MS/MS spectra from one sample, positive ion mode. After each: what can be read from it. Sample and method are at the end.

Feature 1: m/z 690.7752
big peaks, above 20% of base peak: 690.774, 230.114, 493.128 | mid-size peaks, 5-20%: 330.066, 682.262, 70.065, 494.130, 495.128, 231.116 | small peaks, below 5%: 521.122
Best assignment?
No confident match or formula. Retention 9.3 min.

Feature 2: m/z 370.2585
big peaks, above 20% of base peak: 352.249 [C20H34NO4+], 90.055 [C3H8NO2+], 334.238 [C20H32NO3+], 263.201 [C17H27O2+], 121.102 [C9H13+], 353.253 | mid-size peaks, 5-20%: 370.258 [C20H36NO5+ precursor], 107.086 [C8H11+], 147.116 [C11H15+], 95.086 [C7H11+]
Annotation?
Composition C20H36NO5+; not identified further. Retention 9.3 min.

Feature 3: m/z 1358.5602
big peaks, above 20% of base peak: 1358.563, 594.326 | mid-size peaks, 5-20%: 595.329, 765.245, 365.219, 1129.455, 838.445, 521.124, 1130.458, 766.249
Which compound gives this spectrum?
No confident match or formula. Retention 9.3 min.

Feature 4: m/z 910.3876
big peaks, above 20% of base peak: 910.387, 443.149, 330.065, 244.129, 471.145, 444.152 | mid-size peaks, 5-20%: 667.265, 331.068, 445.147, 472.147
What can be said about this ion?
Unknown. Retention 9.3 min.

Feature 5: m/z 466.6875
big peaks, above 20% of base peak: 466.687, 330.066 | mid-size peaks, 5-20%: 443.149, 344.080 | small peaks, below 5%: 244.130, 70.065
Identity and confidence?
Unknown. Retention 9.4 min.

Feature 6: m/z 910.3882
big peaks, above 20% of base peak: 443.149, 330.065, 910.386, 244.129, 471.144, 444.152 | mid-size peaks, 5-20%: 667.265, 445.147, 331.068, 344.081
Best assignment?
Unassigned. Retention 9.4 min.

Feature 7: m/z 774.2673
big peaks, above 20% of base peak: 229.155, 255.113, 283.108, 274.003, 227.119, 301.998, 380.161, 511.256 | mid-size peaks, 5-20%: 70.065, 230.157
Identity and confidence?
Unassigned. Retention 9.5 min.

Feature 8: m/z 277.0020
big peaks, above 20% of base peak: 277.002 [C10H13O3S3+ precursor], 246.955 [C8H7O3S3+] | mid-size peaks, 5-20%: 213.975 [C8H6O3S2+•], 212.967 [C8H5O3S2+], 228.999 [C9H9O3S2+], 214.983 [C8H7O3S2+], 186.989 [C7H7O2S2+], 185.980 [C7H6O2S2+•], 184.972 [C7H5O2S2+], 261.979 [C9H10O3S3+•]
Identity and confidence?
Ion C10H13O3S3+, likely [M+H]+ of C10H12O3S3; structure open. Class: Phenols. Retention 9.5 min.

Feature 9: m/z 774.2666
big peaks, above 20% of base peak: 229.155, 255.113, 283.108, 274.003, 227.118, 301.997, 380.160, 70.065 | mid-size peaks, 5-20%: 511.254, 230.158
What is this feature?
Unknown. Retention 9.5 min.

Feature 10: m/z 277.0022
big peaks, above 20% of base peak: 277.002 [C10H13O3S3+ precursor], 246.955 [C8H7O3S3+] | mid-size peaks, 5-20%: 213.975 [C8H6O3S2+•], 212.967 [C8H5O3S2+], 228.997, 185.980 [C7H6O2S2+•], 214.982 [C8H7O3S2+], 153.001 [C7H5O2S+], 186.987 [C7H7O2S2+], 261.980
Best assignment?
Ion C10H13O3S3+, likely [M+H]+ of C10H12O3S3; structure open. Class: Phenols. Retention 9.5 min.

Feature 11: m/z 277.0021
big peaks, above 20% of base peak: 277.002 [C10H13O3S3+ precursor], 246.955 [C8H7O3S3+] | mid-size peaks, 5-20%: 213.975 [C8H6O3S2+•], 212.967 [C8H5O3S2+], 228.998 [C9H9O3S2+], 185.979 [C7H6O2S2+•], 153.000 [C7H5O2S+], 184.973 [C7H5O2S2+], 214.981, 261.978 [C9H10O3S3+•]
What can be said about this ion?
Ion C10H13O3S3+, likely [M+H]+ of C10H12O3S3; structure open. Class: Phenols. Retention 9.5 min.

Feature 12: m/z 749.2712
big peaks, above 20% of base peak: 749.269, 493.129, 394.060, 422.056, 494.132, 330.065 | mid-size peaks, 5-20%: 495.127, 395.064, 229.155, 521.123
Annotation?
Not annotated. Retention 9.6 min.

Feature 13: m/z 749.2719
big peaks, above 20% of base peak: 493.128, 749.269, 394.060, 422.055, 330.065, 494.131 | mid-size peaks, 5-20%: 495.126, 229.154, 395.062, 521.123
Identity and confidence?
Unknown. Retention 9.6 min.

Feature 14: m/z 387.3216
big peaks, above 20% of base peak: 115.087 [C5H11N2O+], 387.322 [C21H43N2O4+ precursor], 70.065 [C4H8N+], 116.071 [C5H10NO2+], 369.312 [C21H41N2O3+] | mid-size peaks, 5-20%: 351.301 [C21H39N2O2+] | small peaks, below 5%: 113.070 [C5H9N2O+]
What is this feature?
Formula C21H42N2O4, ion [M+H]+. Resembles 3-hydroxyhexadecanoyl ornithine (CCCCCCCCCCCCCC(O)CC(=O)NC(CCCN)C(=O)O) but not peak for peak; possibly an isomer. Could also be (3-hydroxypentadecanoyl)lysine. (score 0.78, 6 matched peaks). Retention 9.7 min.

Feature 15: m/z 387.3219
big peaks, above 20% of base peak: 115.087 [C5H11N2O+], 387.322 [C21H43N2O4+ precursor], 70.065 [C4H8N+], 116.071 [C5H10NO2+], 369.311 [C21H41N2O3+] | mid-size peaks, 5-20%: 351.301 [C21H39N2O2+], 370.312, 133.097 [C5H13N2O2+] | small peaks, below 5%: 97.101 [C7H13+]
Identity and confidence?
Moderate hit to 3-hydroxyhexadecanoyl ornithine, C(C)CCCCCCCCCCCC(O)CC(=O)NC(CCCN)C(=O)O; C21H42N2O4 as [M+H]+. The formula is firmer than the structure. Chain isomers are possible. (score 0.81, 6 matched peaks). Retention 9.8 min.

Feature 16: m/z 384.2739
big peaks, above 20% of base peak: 366.264 [C21H36NO4+], 90.055 [C3H8NO2+], 367.267 | mid-size peaks, 5-20%: 277.217 [C18H29O2+], 348.253 [C21H34NO3+], 121.101 [C9H13+], 384.274 [C21H38NO5+ precursor], 135.117 [C10H15+], 93.070 [C7H9+], 95.086 [C7H11+]
Annotation?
Composition C21H38NO5+; not identified further. Retention 9.8 min.

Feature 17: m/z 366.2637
big peaks, above 20% of base peak: 366.264 [C21H36NO4+ precursor], 277.217 [C18H29O2+], 348.253 [C21H34NO3+], 90.055 [C3H8NO2+], 121.102 [C9H13+], 135.117 [C10H15+] | mid-size peaks, 5-20%: 93.070 [C7H9+], 147.117 [C11H15+], 81.070 [C6H9+], 95.085 [C7H11+]
Identity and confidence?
Composition C21H36NO4+; not identified further. Retention 9.8 min.

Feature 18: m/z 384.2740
big peaks, above 20% of base peak: 366.263 [C21H36NO4+], 367.266, 90.055 [C3H8NO2+] | mid-size peaks, 5-20%: 121.101 [C9H13+], 348.252 [C21H34NO3+], 277.216 [C18H29O2+], 135.116 [C10H15+], 384.274 [C21H38NO5+ precursor], 93.069 [C7H9+], 95.085 [C7H11+]
Identity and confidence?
Composition C21H38NO5+; not identified further. Retention 9.8 min.

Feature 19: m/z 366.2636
big peaks, above 20% of base peak: 366.263 [C21H36NO4+ precursor], 277.216 [C18H29O2+], 348.252 [C21H34NO3+], 121.101 [C9H13+], 90.055 [C3H8NO2+] | mid-size peaks, 5-20%: 135.117 [C10H15+], 93.070 [C7H9+], 81.070 [C6H9+], 95.085 [C7H11+], 147.116 [C11H15+]
Annotation?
Composition C21H36NO4+; not identified further. Retention 9.8 min.

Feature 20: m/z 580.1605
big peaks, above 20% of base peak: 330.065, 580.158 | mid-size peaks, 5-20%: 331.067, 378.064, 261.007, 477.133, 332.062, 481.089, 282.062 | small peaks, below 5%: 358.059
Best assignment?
No annotation. Retention 9.9 min.

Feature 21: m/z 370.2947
big peaks, above 20% of base peak: 90.055 [C3H8NO2+], 370.295 [C21H40NO4+ precursor], 352.284 [C21H38NO3+] | mid-size peaks, 5-20%: 95.085 [C7H11+], 353.288, 334.274 [C21H36NO2+], 72.044 [C3H6NO+], 109.101 [C8H13+], 81.070 [C6H9+] | small peaks, below 5%: 83.085 [C6H11+]
What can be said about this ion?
Composition C21H40NO4+; not identified further. Retention 10.0 min.

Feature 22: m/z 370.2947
big peaks, above 20% of base peak: 90.055 [C3H8NO2+], 370.295 [C21H40NO4+ precursor], 352.284 [C21H38NO3+] | mid-size peaks, 5-20%: 95.085 [C7H11+], 81.070 [C6H9+], 334.274 [C21H36NO2+], 109.101 [C8H13+], 72.044 [C3H6NO+], 353.288, 83.085 [C6H11+]
What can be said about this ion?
Composition C21H40NO4+; not identified further. Retention 10.0 min.

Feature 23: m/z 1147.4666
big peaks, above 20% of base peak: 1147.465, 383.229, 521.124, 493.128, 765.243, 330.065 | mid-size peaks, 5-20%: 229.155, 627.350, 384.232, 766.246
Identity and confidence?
No confident match or formula. Retention 10.1 min.

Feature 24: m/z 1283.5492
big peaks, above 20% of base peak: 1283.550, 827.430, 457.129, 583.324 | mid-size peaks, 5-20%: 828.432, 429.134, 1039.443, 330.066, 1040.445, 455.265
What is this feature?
Not annotated. Retention 10.2 min.

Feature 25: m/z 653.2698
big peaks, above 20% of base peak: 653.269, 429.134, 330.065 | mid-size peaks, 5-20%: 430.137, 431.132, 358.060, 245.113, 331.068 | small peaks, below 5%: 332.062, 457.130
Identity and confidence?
No annotation. Retention 10.2 min.

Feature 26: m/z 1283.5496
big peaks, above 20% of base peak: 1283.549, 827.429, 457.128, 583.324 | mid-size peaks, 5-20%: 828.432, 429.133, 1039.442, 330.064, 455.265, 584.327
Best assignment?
Unassigned. Retention 10.2 min.

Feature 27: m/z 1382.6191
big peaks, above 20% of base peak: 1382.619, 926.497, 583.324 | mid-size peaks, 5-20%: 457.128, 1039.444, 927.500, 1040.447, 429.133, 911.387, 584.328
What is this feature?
Unknown. Retention 10.5 min.

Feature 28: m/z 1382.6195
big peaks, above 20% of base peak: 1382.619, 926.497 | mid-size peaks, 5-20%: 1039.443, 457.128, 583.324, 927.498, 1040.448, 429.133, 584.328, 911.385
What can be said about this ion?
Not annotated. Retention 10.5 min.

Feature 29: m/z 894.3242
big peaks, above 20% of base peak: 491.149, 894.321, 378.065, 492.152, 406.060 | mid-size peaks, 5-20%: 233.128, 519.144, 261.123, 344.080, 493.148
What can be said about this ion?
Unknown. Retention 10.5 min.

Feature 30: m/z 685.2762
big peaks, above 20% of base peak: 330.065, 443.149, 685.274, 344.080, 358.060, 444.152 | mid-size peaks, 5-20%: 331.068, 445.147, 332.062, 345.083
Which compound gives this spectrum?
Unassigned. Retention 10.6 min.

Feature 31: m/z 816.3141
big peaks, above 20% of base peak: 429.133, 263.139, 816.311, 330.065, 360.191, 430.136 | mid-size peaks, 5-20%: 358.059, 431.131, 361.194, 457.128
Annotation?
Unassigned. Retention 10.7 min.

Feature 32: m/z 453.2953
big peaks, above 20% of base peak: 159.076 [C6H11N2O3+], 70.028 [C3H4NO+], 90.055 [C3H8NO2+], 364.248 [C21H34NO4+], 141.066 [C6H9N2O2+] | mid-size peaks, 5-20%: 346.237 [C21H32NO3+], 435.285 [C24H39N2O5+], 365.251, 121.101 [C9H13+], 160.080
What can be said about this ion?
Composition C24H41N2O6+; not identified further. Class: Carboxylic acids and derivatives. Retention 10.7 min.

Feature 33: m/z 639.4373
big peaks, above 20% of base peak: 166.086 [C9H12NO2+], 320.223 [C19H30NO3+], 120.081 [C8H10N+] | mid-size peaks, 5-20%: 321.226, 167.089, 121.084 | small peaks, below 5%: 155.144, 274.216
What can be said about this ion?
Composition C38H59N2O6+; not identified further. Class: Carboxylic acids and derivatives. Retention 10.9 min.

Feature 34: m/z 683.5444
big peaks, above 20% of base peak: 353.266 [C19H38NaO4+], 115.087, 354.270 | mid-size peaks, 5-20%: 681.575, 116.071, 112.028 | small peaks, below 5%: 70.065, 352.286, 231.142, 116.090
Which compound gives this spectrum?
Composition C38H76NaO8+; not identified further. Retention 14.0 min.

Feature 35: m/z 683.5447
big peaks, above 20% of base peak: 353.266 [C19H38NaO4+], 115.087, 681.576 | mid-size peaks, 5-20%: 354.270, 70.065, 116.071, 352.287 | small peaks, below 5%: 116.089, 351.301, 112.028
Annotation?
Composition C38H76NaO8+; not identified further. Retention 14.0 min.

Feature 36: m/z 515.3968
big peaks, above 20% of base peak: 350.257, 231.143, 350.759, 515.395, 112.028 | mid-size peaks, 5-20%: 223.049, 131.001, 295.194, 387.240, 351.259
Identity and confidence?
No annotation. Retention 14.2 min.

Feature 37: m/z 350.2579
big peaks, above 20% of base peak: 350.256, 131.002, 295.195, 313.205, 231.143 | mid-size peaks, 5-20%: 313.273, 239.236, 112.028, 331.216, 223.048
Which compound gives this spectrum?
No confident match or formula. Retention 14.3 min.

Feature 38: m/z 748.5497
big peaks, above 20% of base peak: 748.546 [C40H79NO9P+ precursor], 607.528 [C38H71O5+], 608.532 | mid-size peaks, 5-20%: 95.086 [C7H11+], 109.101 [C8H13+], 97.101 [C7H13+], 313.273 [C19H37O3+], 81.070 [C6H9+], 83.085 [C6H11+], 123.117 [C9H15+]
Identity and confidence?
Composition C40H79NO9P+; not identified further. Class: Glycerophospholipids. Retention 14.3 min.

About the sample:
Sample origin: Burkholderia
Instrument: impact
This injection: time: 24 h; strain: Burkholderia cenocepacia J2315; medium: LB; extract: solid-phase extraction
Project: Burkholderia trimethoprim LB
Keywords: Burkholderia, Trimethoprim
